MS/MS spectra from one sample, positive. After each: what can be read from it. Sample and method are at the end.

{"Title": "S1", "CollisionEnergy": 30, "Z": "1+", "PrecursorMz": 838.5597, "peaks": [[339.289, 100, "C21H39O3+"], [385.273, 55, "C25H37O3+"], [95.085, 11, "C7H11+"], [93.070, 9, "C7H9+"], [79.054, 9, "C6H7+"], [81.070, 8, "C6H9+"], [219.253, 5], [121.101, 4], [109.101, 4], [91.054, 4], [97.101, 4], [107.085, 4], [361.269, 3], [363.288, 3]]}
Annotation: Composition C46H81NO10P+; not identified further. RT = 4.0 min

{"Title": "S2", "CollisionEnergy": 30, "Z": "1+", "PrecursorMz": 814.5593, "peaks": [[339.289, 100, "C21H39O3+"], [361.273, 45, "C23H37O3+"], [212.896, 15], [337.274, 11, "C21H37O3+"], [95.085, 10, "C7H11+"], [81.070, 10, "C6H9+"], [121.101, 8, "C9H13+"], [212.921, 5], [363.289, 5, "C23H39O3+"], [83.085, 5, "C6H11+"], [93.070, 4, "C7H9+"], [339.246, 4], [133.101, 4], [79.054, 3], [119.085, 3], [107.085, 3], [91.054, 3], [105.070, 3]]}
Annotation: Best ion formula, uncertain: C44H81NO10P+. RT = 4.1 min

{"Title": "S3", "CollisionEnergy": 30, "Z": "1+", "PrecursorMz": 545.5042, "peaks": [[545.504, 100, "C35H65N2O2+ precursor"], [123.117, 48, "C9H15+"], [472.415, 24, "C31H54NO2+ loss of C4H11N"], [81.070, 8, "C6H9+"], [84.081, 3, "C5H10N+"], [95.086, 3, "C7H11+"], [406.368, 2]]}
Annotation: C35H65N2O2+; most likely C35H64N2O2 as [M+H]+. No structure assigned. RT = 4.1 min.
Possible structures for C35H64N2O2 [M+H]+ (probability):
  CCCCCCCCCCCCCCCCCCCCC=CC1CC(=O)N(C2CC(C)(C)NC(C)(C)C2)C1=O (in silico) (20%)
  not listed (80%)

{"Title": "S4", "CollisionEnergy": 30, "Z": "1+", "PrecursorMz": 337.2734, "peaks": [[337.273, 100, "C21H37O3+ precursor"], [81.070, 37, "C6H9+"], [95.086, 32, "C7H11+"], [83.086, 15, "C6H11+"], [109.101, 15, "C8H13+"], [93.070, 10, "C7H9+"], [97.101, 9, "C7H13+"], [123.117, 7, "C9H15+"], [79.054, 7, "C6H7+"], [107.085, 6, "C8H11+"], [121.101, 5, "C9H13+"], [133.101, 5, "C10H13+"], [91.054, 5, "C7H7+"], [119.085, 5, "C9H11+"], [147.116, 3, "C11H15+"], [105.070, 3, "C8H9+"], [135.117, 3, "C10H15+"], [97.065, 3, "C6H9O+"], [263.236, 3, "C18H31O+ loss of C3H6O2"], [161.132, 3, "C12H17+"], [137.132, 3, "C10H17+"], [163.148, 2, "C12H19+"], [175.149, 2, "C13H19+"], [111.080, 2, "C7H11O+"], [149.132, 2, "C11H17+"]]}
Annotation: Composition C21H37O3+; not identified further. RT = 4.2 min

{"Title": "S5", "CollisionEnergy": 30, "Z": "1+", "PrecursorMz": 257.2108, "peaks": [[257.211, 100, "C15H29O3+ precursor"], [95.086, 21, "C7H11+"], [71.086, 17, "C5H11+"], [85.101, 14, "C6H13+"], [109.101, 14, "C8H13+"], [201.185, 11, "C12H25O2+ loss of C3H4O"], [183.174, 11, "C12H23O+ loss of C3H6O2"], [83.086, 8, "C6H11+"], [81.070, 7, "C6H9+"], [97.101, 4, "C7H13+"], [89.060, 4], [103.075, 4, "C5H11O2+"], [123.117, 3, "C9H15+"], [165.164, 2, "C12H21+ loss of C3H8O3"], [117.091, 2, "C6H13O2+"], [219.195, 1, "C12H27O3+ loss of C3H2"]]}
Annotation: Composition C15H29O3+; not identified further. Likely class: Glycerolipids. RT = 4.2 min

{"Title": "S6", "CollisionEnergy": 30, "Z": "1+", "PrecursorMz": 439.3777, "peaks": [[439.378, 100, "C27H51O4+ precursor"], [95.086, 43, "C7H11+"], [183.174, 34, "C12H23O+"], [109.101, 30, "C8H13+"], [71.086, 25, "C5H11+"], [85.101, 23, "C6H13+"], [81.070, 15, "C6H9+"], [83.086, 13, "C6H11+"], [123.117, 8, "C9H15+"], [97.101, 6, "C7H13+"], [165.164, 3, "C12H21+"]]}
Annotation: Composition C27H51O4+; not identified further. RT = 4.2 min

{"Title": "S7", "CollisionEnergy": 30, "Z": "1+", "PrecursorMz": 429.3724, "peaks": [[165.091, 100, "C10H13O2+"], [429.372, 73, "C29H49O2+ precursor"], [163.112, 17, "C11H15O+"], [205.122, 14, "C13H17O2+"], [191.107, 12, "C12H15O2+"], [177.091, 11, "C11H13O2+"], [219.138, 9, "C14H19O2+"], [71.086, 8, "C5H11+"], [149.096, 8, "C10H13O+"], [85.101, 6, "C6H13+"], [175.112, 6, "C12H15O+"], [95.086, 4, "C7H11+"], [201.127, 4], [233.154, 4], [401.340, 3], [81.070, 3]]}
Annotation: Composition C29H49O2+; not identified further. Likely class: Prenol lipids. RT = 4.2 min

{"Title": "S8", "CollisionEnergy": 30, "Z": "1+", "PrecursorMz": 625.5188, "peaks": [[625.518, 100, "C41H69O4+ precursor"], [339.289, 78, "C21H39O3+"], [95.085, 37, "C7H11+"], [81.070, 33, "C6H9+"], [91.054, 28, "C7H7+"], [93.070, 23, "C7H9+"], [83.086, 21, "C6H11+"], [119.085, 20, "C9H11+"], [79.054, 20, "C6H7+"], [121.101, 19, "C9H13+"], [105.070, 18, "C8H9+"], [109.101, 16, "C8H13+"], [135.117, 15, "C10H15+"], [133.101, 14, "C10H13+"], [97.101, 14, "C7H13+"], [203.179, 14, "C15H23+"], [107.085, 13, "C8H11+"], [265.252, 8, "C18H33O+"], [131.085, 8, "C10H11+"], [117.070, 7, "C9H9+"], [149.132, 6, "C11H17+"], [123.117, 6, "C9H15+"], [111.117, 6, "C8H15+"], [147.117, 5, "C11H15+"], [97.065, 5, "C6H9O+"], [145.101, 5, "C11H13+"], [269.226, 5, "C20H29+"], [393.299, 5, "C24H41O4+"]]}
Annotation: Composition C41H69O4+; not identified further. Likely class: Glycerolipids. RT = 4.3 min

{"Title": "S9", "CollisionEnergy": 30, "Z": "1+", "PrecursorMz": 559.5197, "peaks": [[559.519, 100, "C36H67N2O2+ precursor"], [486.430, 50, "C32H56NO2+ loss of C4H11N"], [123.117, 35, "C9H15+"], [420.383, 16, "C27H50NO2+"], [81.070, 7, "C6H9+"], [458.436, 4, "C31H56NO+"], [95.086, 2, "C7H11+"], [110.060, 2, "C6H8NO+"]]}
Annotation: Level 4: C36H66N2O2 | [M+H]+. RT = 4.3 min

{"Title": "S10", "CollisionEnergy": 30, "Z": "1+", "PrecursorMz": 752.5198, "peaks": [[146.982, 100, "C2H5NaO4P+"], [752.520, 79, "C40H76NNaO8P+ precursor"], [693.447, 61, "C37H67NaO8P+ loss of C3H9N"], [569.454, 59], [86.096, 38, "C5H12N+"], [547.472, 20, "C35H63O4+"], [95.086, 10, "C7H11+"], [81.070, 7, "C6H9+"], [184.073, 6], [109.101, 5, "C8H13+"], [83.085, 4, "C6H11+"], [465.240, 4], [123.116, 3]]}
Annotation: C40H76NNaO8P+; most likely C40H76NO8P as [M+Na]+. No structure assigned. Likely class: Glycerophospholipids. RT = 4.4 min

{"Title": "S11", "CollisionEnergy": 30, "Z": "1+", "PrecursorMz": 547.5198, "peaks": [[547.519, 100, "C35H67N2O2+ precursor"], [123.117, 48, "C9H15+"], [474.430, 31, "C31H56NO2+ loss of C4H11N"], [81.070, 10, "C6H9+"], [408.383, 7, "C26H50NO2+"], [446.437, 2, "C30H56NO+"], [95.085, 2, "C7H11+"], [84.081, 2]]}
Annotation: Composition C35H67N2O2+; not identified further. RT = 4.4 min

{"Title": "S12", "CollisionEnergy": 30, "Z": "1+", "PrecursorMz": 802.5356, "peaks": [[619.469, 100], [146.982, 91, "C2H5NaO4P+"], [802.535, 76, "C44H78NNaO8P+ precursor"], [743.462, 64, "C41H69NaO8P+ loss of C3H9N"], [86.096, 51, "C5H12N+"], [313.274, 9, "C19H37O3+"], [597.487, 8], [95.085, 7, "C7H11+"], [71.073, 6], [91.054, 6, "C7H7+"], [81.070, 5, "C6H9+"], [79.054, 5, "C6H7+"], [487.223, 4, "C25H37NaO6P+"], [71.086, 4, "C5H11+"], [93.070, 4], [85.101, 3], [119.086, 3], [131.085, 3], [105.070, 3]]}
Annotation: [M+Na]+ of PC 36:5, C44H78NO8P. RT = 4.5 min

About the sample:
Species: Homo sapiens
Acquired on: Thermo Q Exactive HF hybrid Orbitrap
Run details: mass range: lowmz; genotype: HADHA mutant; treatment: fatty acid supplementation; material: iPSC-derived cardiomyocytes; method: reversed phase C18, positive mode; time: 6 days
Data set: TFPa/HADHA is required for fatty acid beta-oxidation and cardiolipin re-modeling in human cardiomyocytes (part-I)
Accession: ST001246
